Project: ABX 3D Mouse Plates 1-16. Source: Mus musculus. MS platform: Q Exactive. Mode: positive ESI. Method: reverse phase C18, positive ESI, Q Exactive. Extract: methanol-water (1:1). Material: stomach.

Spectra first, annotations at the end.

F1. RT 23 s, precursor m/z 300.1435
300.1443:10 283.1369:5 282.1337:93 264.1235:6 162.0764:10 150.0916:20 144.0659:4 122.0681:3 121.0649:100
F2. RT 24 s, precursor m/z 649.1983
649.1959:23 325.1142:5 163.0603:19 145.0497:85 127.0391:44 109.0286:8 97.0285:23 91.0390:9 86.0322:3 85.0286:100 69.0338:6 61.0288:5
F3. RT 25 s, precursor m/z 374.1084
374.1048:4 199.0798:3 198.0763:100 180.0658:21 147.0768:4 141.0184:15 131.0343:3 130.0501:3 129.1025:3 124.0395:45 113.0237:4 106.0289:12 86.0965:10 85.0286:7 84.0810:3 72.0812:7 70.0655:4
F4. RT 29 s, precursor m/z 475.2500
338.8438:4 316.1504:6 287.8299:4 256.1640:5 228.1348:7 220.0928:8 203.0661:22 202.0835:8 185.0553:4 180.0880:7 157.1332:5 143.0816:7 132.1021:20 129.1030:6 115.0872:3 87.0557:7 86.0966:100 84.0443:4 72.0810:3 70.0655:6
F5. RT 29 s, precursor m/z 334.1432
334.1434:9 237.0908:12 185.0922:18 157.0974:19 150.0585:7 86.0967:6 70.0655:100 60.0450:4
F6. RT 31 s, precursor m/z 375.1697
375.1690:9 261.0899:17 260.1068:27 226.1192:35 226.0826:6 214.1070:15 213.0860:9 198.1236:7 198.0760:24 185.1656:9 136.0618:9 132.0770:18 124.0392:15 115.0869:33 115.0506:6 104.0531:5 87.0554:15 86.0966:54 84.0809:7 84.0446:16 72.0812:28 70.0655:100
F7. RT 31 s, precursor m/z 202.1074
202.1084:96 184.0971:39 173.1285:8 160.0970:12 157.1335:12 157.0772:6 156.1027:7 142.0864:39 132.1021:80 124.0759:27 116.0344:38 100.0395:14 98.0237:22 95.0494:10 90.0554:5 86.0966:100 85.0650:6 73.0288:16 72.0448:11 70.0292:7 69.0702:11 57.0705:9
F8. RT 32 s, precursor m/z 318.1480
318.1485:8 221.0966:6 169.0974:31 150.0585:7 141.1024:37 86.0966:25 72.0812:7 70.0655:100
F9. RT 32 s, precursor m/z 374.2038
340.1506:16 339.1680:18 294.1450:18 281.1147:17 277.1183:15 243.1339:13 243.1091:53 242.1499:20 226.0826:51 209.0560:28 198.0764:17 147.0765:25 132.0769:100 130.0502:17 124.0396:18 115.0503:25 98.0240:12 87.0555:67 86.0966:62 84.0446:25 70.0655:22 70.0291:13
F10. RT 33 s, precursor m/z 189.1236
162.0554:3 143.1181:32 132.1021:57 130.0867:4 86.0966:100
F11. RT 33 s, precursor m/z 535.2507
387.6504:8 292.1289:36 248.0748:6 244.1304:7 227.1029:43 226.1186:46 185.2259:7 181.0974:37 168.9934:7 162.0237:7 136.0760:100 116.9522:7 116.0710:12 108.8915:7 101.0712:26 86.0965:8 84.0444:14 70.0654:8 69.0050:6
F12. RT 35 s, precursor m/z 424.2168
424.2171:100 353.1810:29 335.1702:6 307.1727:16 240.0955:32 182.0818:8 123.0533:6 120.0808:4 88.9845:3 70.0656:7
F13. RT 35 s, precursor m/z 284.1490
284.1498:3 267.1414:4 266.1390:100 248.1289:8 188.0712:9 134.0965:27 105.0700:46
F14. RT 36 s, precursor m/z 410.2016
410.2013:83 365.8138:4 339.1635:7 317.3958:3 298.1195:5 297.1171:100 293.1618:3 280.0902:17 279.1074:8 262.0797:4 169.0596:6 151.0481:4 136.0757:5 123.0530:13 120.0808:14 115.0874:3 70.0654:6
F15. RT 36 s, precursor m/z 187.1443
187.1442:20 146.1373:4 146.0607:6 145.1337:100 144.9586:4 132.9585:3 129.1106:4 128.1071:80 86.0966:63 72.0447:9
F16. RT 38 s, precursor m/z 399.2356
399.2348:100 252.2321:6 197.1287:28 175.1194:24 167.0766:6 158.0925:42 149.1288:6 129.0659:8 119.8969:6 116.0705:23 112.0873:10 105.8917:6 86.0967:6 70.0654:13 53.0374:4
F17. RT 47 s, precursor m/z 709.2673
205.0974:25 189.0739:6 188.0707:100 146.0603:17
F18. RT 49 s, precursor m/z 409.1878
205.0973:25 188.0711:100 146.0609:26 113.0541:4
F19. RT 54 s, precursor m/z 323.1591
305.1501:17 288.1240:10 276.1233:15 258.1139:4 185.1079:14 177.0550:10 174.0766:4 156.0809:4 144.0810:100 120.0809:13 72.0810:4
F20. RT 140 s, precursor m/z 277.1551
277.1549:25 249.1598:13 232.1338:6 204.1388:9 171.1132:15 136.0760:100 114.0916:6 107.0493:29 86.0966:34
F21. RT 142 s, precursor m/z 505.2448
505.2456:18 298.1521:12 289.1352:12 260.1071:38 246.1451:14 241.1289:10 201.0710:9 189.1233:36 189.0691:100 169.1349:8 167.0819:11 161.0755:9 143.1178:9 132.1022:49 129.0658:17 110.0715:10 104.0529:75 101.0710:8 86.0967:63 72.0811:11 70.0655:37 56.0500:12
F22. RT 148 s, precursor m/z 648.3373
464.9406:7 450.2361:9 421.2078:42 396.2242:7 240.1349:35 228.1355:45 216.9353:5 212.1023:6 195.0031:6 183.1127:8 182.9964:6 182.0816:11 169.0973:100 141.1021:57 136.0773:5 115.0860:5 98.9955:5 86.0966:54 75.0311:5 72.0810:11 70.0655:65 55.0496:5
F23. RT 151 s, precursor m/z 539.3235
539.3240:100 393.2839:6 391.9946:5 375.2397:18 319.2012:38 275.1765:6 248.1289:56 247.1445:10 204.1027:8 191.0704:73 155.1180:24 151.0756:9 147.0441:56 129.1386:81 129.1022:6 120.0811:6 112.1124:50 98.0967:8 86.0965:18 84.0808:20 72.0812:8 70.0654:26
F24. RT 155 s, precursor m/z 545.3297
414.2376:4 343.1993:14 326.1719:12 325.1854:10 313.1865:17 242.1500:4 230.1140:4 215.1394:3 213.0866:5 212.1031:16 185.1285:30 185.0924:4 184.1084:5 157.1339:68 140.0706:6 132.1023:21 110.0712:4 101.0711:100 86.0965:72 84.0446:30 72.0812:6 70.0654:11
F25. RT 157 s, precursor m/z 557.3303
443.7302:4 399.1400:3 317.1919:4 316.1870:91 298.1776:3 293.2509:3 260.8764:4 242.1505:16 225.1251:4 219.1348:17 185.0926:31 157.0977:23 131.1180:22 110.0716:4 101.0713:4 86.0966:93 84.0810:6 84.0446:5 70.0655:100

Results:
F1 (300.1435): C14H22NO6+; most likely C14H21NO6 as [M+H]+. No structure assigned. (p = 1.00).
Fragment ions: 121.0649 C8H9O+ | 144.0659 C6H10NO3+ | 150.0916 C9H12NO+ | 162.0764 C6H12NO4+ | 264.1235 C14H18NO4+ loss of 2 H2O | 282.1337 C14H20NO5+ loss of H2O | 300.1443 C14H22NO6+ precursor
Candidates for C14H21NO6 [M+H]+, with the chance of each: Oc1ccc(CCNCC2(O)OCC(O)C(O)C2O)cc1 (in silico): 6% | OCC1OC(O)(CNCCc2ccc(O)cc2)C(O)C1O (in silico): 5% | other: 89%
F2 (649.1983): C27H37O18+ fits the precursor and fragments; [M+H]+ of C27H36O18. Structure not assigned.
Fragment ions: 61.0288 C2H5O2+ | 69.0338 C4H5O+ | 85.0286 C4H5O2+ | 91.0390 C3H7O3+ | 97.0285 C5H5O2+ | 109.0286 C6H5O2+ | 127.0391 C6H7O3+ | 145.0497 C6H9O4+ | 163.0603 C6H11O5+ | 325.1142 C12H21O10+ | 649.1959 C27H37O18+ precursor
F3 (374.1084): C15H20NO10+; most likely C15H19NO10 as [M+H]+. No structure assigned. (p = 0.94).
Fragment ions: 70.0655 C4H8N+ | 72.0812 C4H10N+ | 85.0286 C4H5O2+ | 86.0965 C5H12N+ | 106.0289 C6H4NO+ | 113.0237 C5H5O3+ | 124.0395 C6H6NO2+ | 141.0184 C6H5O4+ | 180.0658 C9H10NO3+ | 198.0763 C9H12NO4+ | 374.1048 C15H20NO10+ precursor
Candidates for C15H19NO10 [M+H]+, with the chance of each: O=C(OCC(O)COC1OC(C(=O)O)C(O)C(O)C1O)c1cccnc1 (in silico): 15% | O=C(OCC(CO)OC1OC(C(=O)O)C(O)C(O)C1O)c1cccnc1 (in silico): 6% | other: 79%
F4 (475.2500): C19H35N6O8+; most likely C19H34N6O8 as [M+H]+. No structure assigned.
Fragment ions: 70.0655 C4H8N+ | 86.0966 C5H12N+ | 87.0557 C3H7N2O+ | 129.1030 C6H13N2O+ | 132.1021 C6H14NO2+ | 143.0816 C6H11N2O2+ | 157.1332 C8H17N2O+ | 180.0880 C7H10N5O+ | 185.0553 C7H9N2O4+ | 203.0661 C7H11N2O5+ | 220.0928 C7H14N3O5+ | 228.1348 C10H18N3O3+ | 316.1504 C13H22N3O6+
F5 (334.1432): C13H24N3O5S+; most likely C13H23N3O5S as [M+H]+. No structure assigned. Likely class: Carboxylic acids and derivatives.
Fragment ions: 60.0450 C2H6NO+ | 70.0655 C4H8N+ | 86.0967 C5H12N+ | 150.0585 C5H12NO2S+ | 157.0974 C7H13N2O2+ | 185.0922 C8H13N2O3+ | 237.0908 C8H17N2O4S+ loss of C5H7NO | 334.1434 C13H24N3O5S+ precursor
Candidates for C13H23N3O5S [M+H]+, with the chance of each: Pro-Ser-Met, CSCCC(NC(=O)C(CO)NC(=O)C1CCCN1)C(=O)O: 43% | other: 57%
F6 (375.1697): C15H27N4O5S+; most likely C15H26N4O5S as [M+H]+. No structure assigned. Likely class: Carboxylic acids and derivatives. (p = 0.98).
Fragment ions: 70.0655 C4H8N+ | 72.0812 C4H10N+ | 84.0446 C4H6NO+ | 84.0809 C5H10N+ | 86.0966 C5H12N+ | 87.0554 C3H7N2O+ | 104.0531 C4H10NS+ | 115.0506 C4H7N2O2+ | 115.0869 C5H11N2O+ | 124.0392 C6H6NO2+ | 132.0770 C4H10N3O2+ | 185.1656 C10H21N2O+ | 198.0760 C9H12NO4+ | 198.1236 C9H16N3O2+ | 214.1070 C10H16NO4+ | 226.0826 C9H12N3O4+ | 226.1192 C10H16N3O3+ | 260.1068 C10H18N3O3S+ | 261.0899 C10H17N2O4S+ | 375.1690 C15H27N4O5S+ precursor
Candidates for C15H26N4O5S [M+H]+, with the chance of each: Pro-Gln-Met, CSCCC(NC(=O)C(CCC(N)=O)NC(=O)C1CCCN1)C(=O)O: 31% | other: 69%
F7 (202.1074): Ion formula C9H16NO4+; adduct and structure open.
Fragment ions: 57.0705 C4H9+ | 69.0702 C5H9+ | 70.0292 C3H4NO+ | 72.0448 C3H6NO+ | 73.0288 C3H5O2+ | 85.0650 C5H9O+ | 86.0966 C5H12N+ | 90.0554 C3H8NO2+ | 95.0494 C6H7O+ | 98.0237 C4H4NO2+ | 100.0395 C4H6NO2+ | 116.0344 C4H6NO3+ loss of C5H10O | 124.0759 C7H10NO+ loss of C2H6O3 | 132.1021 C6H14NO2+ loss of C3H2O2 | 142.0864 C7H12NO2+ loss of C2H4O2 | 156.1027 C8H14NO2+ loss of CH2O2 | 160.0970 C7H14NO3+ loss of C2H2O | 184.0971 C9H14NO3+ loss of H2O | 202.1084 C9H16NO4+ precursor
F8 (318.1480): C13H24N3O4S+; most likely C13H23N3O4S as [M+H]+. No structure assigned. Likely class: Carboxylic acids and derivatives.
Fragment ions: 70.0655 C4H8N+ | 72.0812 C4H10N+ | 86.0966 C5H12N+ | 141.1024 C7H13N2O+ | 150.0585 C5H12NO2S+ | 169.0974 C8H13N2O2+ | 221.0966 C8H17N2O3S+ loss of C5H7NO | 318.1485 C13H24N3O4S+ precursor
Candidates for C13H23N3O4S [M+H]+, with the chance of each: Pro-Ala-Met, CSCCC(NC(=O)C(C)NC(=O)C1CCCN1)C(=O)O: 45% | other: 55%
F9 (374.2038): C15H28N5O6+; most likely C15H27N5O6 as [M+H]+. No structure assigned. (p = 0.99).
Fragment ions: 70.0291 C3H4NO+ | 70.0655 C4H8N+ | 84.0446 C4H6NO+ | 86.0966 C5H12N+ | 87.0555 C3H7N2O+ | 98.0240 C4H4NO2+ | 115.0503 C4H7N2O2+ | 124.0396 C6H6NO2+ | 130.0502 C5H8NO3+ | 132.0769 C4H10N3O2+ | 147.0765 C5H11N2O3+ | 198.0764 C9H12NO4+ | 226.0826 C9H12N3O4+ | 242.1499 C11H20N3O3+ | 243.1091 C9H15N4O4+ | 243.1339 C11H19N2O4+ | 277.1183 C14H17N2O4+ loss of CH11N3O2 | 281.1147 C13H17N2O5+ loss of C2H11N3O | 294.1450 C14H20N3O4+ loss of CH8N2O2 | 339.1680 C15H23N4O5+ loss of H2O + NH3
Candidates for C15H27N5O6 [M+H]+, with the chance of each: Asn-Gln-Ile, CCC(C)C(NC(=O)C(CCC(N)=O)NC(=O)C(N)CC(N)=O)C(=O)O: 21% | Asn-Gln-Leu, CC(C)CC(NC(=O)C(CCC(N)=O)NC(=O)C(N)CC(N)=O)C(=O)O: 7% | other: 72%
F10 (189.1236): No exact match. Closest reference: Gly-Val, CC(C)C(NC(=O)CN)C(=O)O ([M+H]+ 175.1077), shifted by +14.0157 (+CH2). That gives C8H16N2O3 ([M+H]+). Suggests one more CH2 (methylated form or homolog).
Fragment ions: 86.0966 C5H12N+ | 130.0867 C6H12NO2+ loss of C2H5NO | 132.1021 C6H14NO2+ loss of C2H3NO | 143.1181 C7H15N2O+ loss of CH2O2
F11 (535.2507): C24H35N6O8+; most likely C24H34N6O8 as [M+H]+. No structure assigned.
Fragment ions: 70.0654 C4H8N+ | 84.0444 C4H6NO+ | 86.0965 C5H12N+ | 101.0712 C4H9N2O+ | 116.0710 C5H10NO2+ | 136.0760 C8H10NO+ | 181.0974 C9H13N2O2+ | 185.2259 C13H29+ | 226.1186 C10H16N3O3+ | 227.1029 C10H15N2O4+ | 244.1304 C10H18N3O4+ | 292.1289 C14H18N3O4+
Candidates for C24H34N6O8 [M+H]+, with the chance of each: NC(=O)CCC(NC(=O)C(N)Cc1ccc(O)cc1)C(=O)NC(CCC(N)=O)C(=O)N1CCCC1C(=O)O (in silico): 21% | other: 79%
F12 (424.2168): C17H31N5NaO6+; most likely C17H31N5O6 as [M+Na]+. No structure assigned.
Fragment ions: 70.0656 C4H8N+ | 88.9845 H2NaO4+ | 120.0808 C8H10N+ | 123.0533 C4H8N2NaO+ | 182.0818 C9H12NO3+ | 240.0955 C8H15N3NaO4+ | 424.2171 C17H31N5NaO6+ precursor
Candidates for C17H31N5O6 [M+Na]+, with the chance of each: CCC(C)C(NC(=O)C(C)NC(=O)C(N)CCC(N)=O)C(=O)NC(C)C(=O)O (in silico): 14% | CC(C)CC(NC(=O)C(C)NC(=O)C(N)CCC(N)=O)C(=O)NC(C)C(=O)O (in silico): 5% | other: 81%
F13 (284.1490): C14H22NO5+; most likely C14H21NO5 as [M+H]+. No structure assigned. (p = 0.98).
Fragment ions: 105.0700 C8H9+ | 134.0965 C9H12N+ | 188.0712 C11H10NO2+ loss of C3H12O3 | 248.1289 C14H18NO3+ loss of 2 H2O | 266.1390 C14H20NO4+ loss of H2O | 284.1498 C14H22NO5+ precursor
Candidates for C14H21NO5 [M+H]+, with the chance of each: 3,4,5,6-tetrahydroxy-2-(2-phenylethylamino)hexanal, O=CC(NCCc1ccccc1)C(O)C(O)C(O)CO: 14% | OCC1OC(O)(CNCCc2ccccc2)C(O)C1O (in silico): 5% | OC1COC(O)(CNCCc2ccccc2)C(O)C1O (in silico): 5% | OCC1(O)OC(CNCCc2ccccc2)C(O)C1O: 3% | other: 73%
F14 (410.2016): C16H29N5NaO6+; most likely C16H29N5O6 as [M+Na]+. No structure assigned. (p = 0.90).
Fragment ions: 70.0654 C4H8N+ | 120.0808 C8H10N+ | 123.0530 C4H8N2NaO+ | 136.0757 C8H10NO+ | 279.1074 C10H16N4NaO4+ | 280.0902 C10H15N3NaO5+ | 297.1171 C10H18N4NaO5+ | 339.1635 C13H24N4NaO5+ loss of C3H5NO | 410.2013 C16H29N5NaO6+ precursor
F15 (187.1443): Neutral formula C9H18N2O2 ([M+H]+); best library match N-(5-acetamidopentyl)acetamide, SMILES CC(=O)NCCCCCNC(C)=O.
Fragment ions: 72.0447 C3H6NO+ | 86.0966 C5H12N+ | 128.1071 C7H14NO+ (piece *CCCCCNC(C)=O) | 145.1337 C7H17N2O+ loss of C2H2O | 187.1442 C9H19N2O2+ precursor
F16 (399.2356): C17H31N6O5+; most likely C17H30N6O5 as [M+H]+. No structure assigned. (p = 0.93).
Fragment ions: 70.0654 C4H8N+ | 86.0967 C5H12N+ | 112.0873 C5H10N3+ | 116.0705 C5H10NO2+ | 129.0659 C5H9N2O2+ | 149.1288 C6H17N2O2+ | 158.0925 C6H12N3O2+ | 175.1194 C6H15N4O2+ | 197.1287 C10H17N2O2+ | 399.2348 C17H31N6O5+ precursor
Candidates for C17H30N6O5 [M+H]+, with the chance of each: Pyroglutamylisoleucylarginine, CCC(C)C(NC(=O)C1CCC(=O)N1)C(=O)NC(CCCN=C(N)N)C(=O)O: 21% | CC(C)CC(NC(=O)C1CCC(=O)N1)C(=O)NC(CCCN=C(N)N)C(=O)O: 13% | other: 66%
F17 (709.2673): Unknown.
F18 (409.1878): Ion formula C22H25N4O4+; adduct and structure open.
Fragment ions: 146.0609 C9H8NO+ | 188.0711 C11H10NO2+ | 205.0973 C11H13N2O2+
Candidates for C11H12N2O2 [2M+H]+, with the chance of each: Tryptophan, NC(Cc1c[nH]c2ccccc12)C(=O)O: 30% | other: 70%
F19 (323.1591): C16H23N2O5+; most likely C16H22N2O5 as [M+H]+. No structure assigned.
Fragment ions: 120.0809 C8H10N+ | 144.0810 C10H10N+ | 156.0809 C11H10N+ | 177.0550 C10H9O3+ | 185.1079 C12H13N2+ | 276.1233 C15H18NO4+ loss of CH5NO | 288.1240 C16H18NO4+ loss of H2O + NH3 | 305.1501 C16H21N2O4+ loss of H2O
F20 (277.1551): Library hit: Cyclo(Tyr-Leu); C15H20N2O3; [M+H]+; c1cc(O)ccc1CC1NC(=O)C(CC(C)C)NC1=O. Regioisomers cannot be ruled out by MS2.
Fragment ions: 86.0966 C5H12N+ | 107.0493 C7H7O+ | 114.0916 C6H12NO+ | 136.0760 C8H10NO+ | 171.1132 C8H15N2O2+ | 204.1388 C13H18NO+ loss of C2H3NO2 | 232.1338 C14H18NO2+ loss of CH3NO | 249.1598 C14H21N2O2+ loss of CO | 277.1549 C15H21N2O3+ precursor
F21 (505.2448): C20H37N6O7S+; most likely C20H36N6O7S as [M+H]+. No structure assigned.
Fragment ions: 56.0500 C3H6N+ | 70.0655 C4H8N+ | 72.0811 C4H10N+ | 86.0967 C5H12N+ | 101.0710 C4H9N2O+ | 104.0529 C4H10NS+ | 110.0715 C5H8N3+ | 129.0658 C5H9N2O2+ | 132.1022 C6H14NO2+ | 143.1178 C7H15N2O+ | 161.0755 C6H13N2OS+ | 167.0819 C8H11N2O2+ | 189.0691 C7H13N2O2S+ | 189.1233 C8H17N2O3+ | 201.0710 C16H9+ | 246.1451 C10H20N3O4+ | 298.1521 C12H20N5O4+ | 505.2456 C20H37N6O7S+ precursor
F22 (648.3373): C30H46N7O9+; most likely C30H45N7O9 as [M+H]+. No structure assigned.
Fragment ions: 70.0655 C4H8N+ | 72.0810 C4H10N+ | 86.0966 C5H12N+ | 115.0860 C5H11N2O+ | 141.1021 C7H13N2O+ | 169.0973 C8H13N2O2+ | 182.0816 C9H12NO3+ | 183.1127 C9H15N2O2+ | 212.1023 C9H14N3O3+ | 228.1355 C10H18N3O3+ | 240.1349 C11H18N3O3+ | 421.2078 C20H29N4O6+ | 450.2361 C21H32N5O6+
Candidates for C30H45N7O9 [M+H]+, with the chance of each: CC(C)CC(N)C(=O)NC(CC(N)=O)C(=O)N1CCCC1C(=O)NC(C)C(=O)NC(C)C(=O)NC(Cc1ccc(O)cc1)C(=O)O (in silico): 15% | other: 85%
F23 (539.3235): C30H43N4O5+; most likely C30H42N4O5 as [M+H]+. No structure assigned. (p = 0.94).
Fragment ions: 70.0654 C4H8N+ | 72.0812 C4H10N+ | 84.0808 C5H10N+ | 86.0965 C5H12N+ | 98.0967 C6H12N+ | 112.1124 C7H14N+ | 120.0811 C8H10N+ | 129.1022 C6H13N2O+ | 129.1386 C7H17N2+ | 147.0441 C9H7O2+ | 151.0756 C9H11O2+ | 155.1180 C8H15N2O+ | 191.0704 C11H11O3+ | 204.1027 C12H14NO2+ | 247.1445 C14H19N2O2+ | 248.1289 C14H18NO3+ | 275.1765 C16H23N2O2+ | 319.2012 C18H27N2O3+ | 375.2397 C20H31N4O3+ | 539.3240 C30H43N4O5+ precursor
Candidates for C30H42N4O5 [M+H]+, with the chance of each: COc1ccc(C=CC(=O)N2CCCCNCCCNC(c3ccc(O)cc3)CC(=O)NCCC2)cc1OC (in silico): 13% | other: 87%
F24 (545.3297): C24H45N6O8+; most likely C24H44N6O8 as [M+H]+. No structure assigned.
Fragment ions: 70.0654 C4H8N+ | 72.0812 C4H10N+ | 84.0446 C4H6NO+ | 86.0965 C5H12N+ | 101.0711 C4H9N2O+ | 110.0712 C5H8N3+ | 132.1023 C6H14NO2+ | 140.0706 C7H10NO2+ | 157.1339 C8H17N2O+ | 184.1084 C8H14N3O2+ | 185.1285 C9H17N2O2+ | 212.1031 C9H14N3O3+ | 213.0866 C9H13N2O4+ | 325.1854 C14H29O8+ | 326.1719 C15H24N3O5+
F25 (557.3303): C25H45N6O8+; most likely C25H44N6O8 as [M+H]+. No structure assigned.
Fragment ions: 70.0655 C4H8N+ | 84.0446 C4H6NO+ | 84.0810 C5H10N+ | 86.0966 C5H12N+ | 131.1180 C6H15N2O+ | 157.0977 C7H13N2O2+ | 185.0926 C8H13N2O3+ | 242.1505 C11H20N3O3+ | 316.1870 C14H26N3O5+
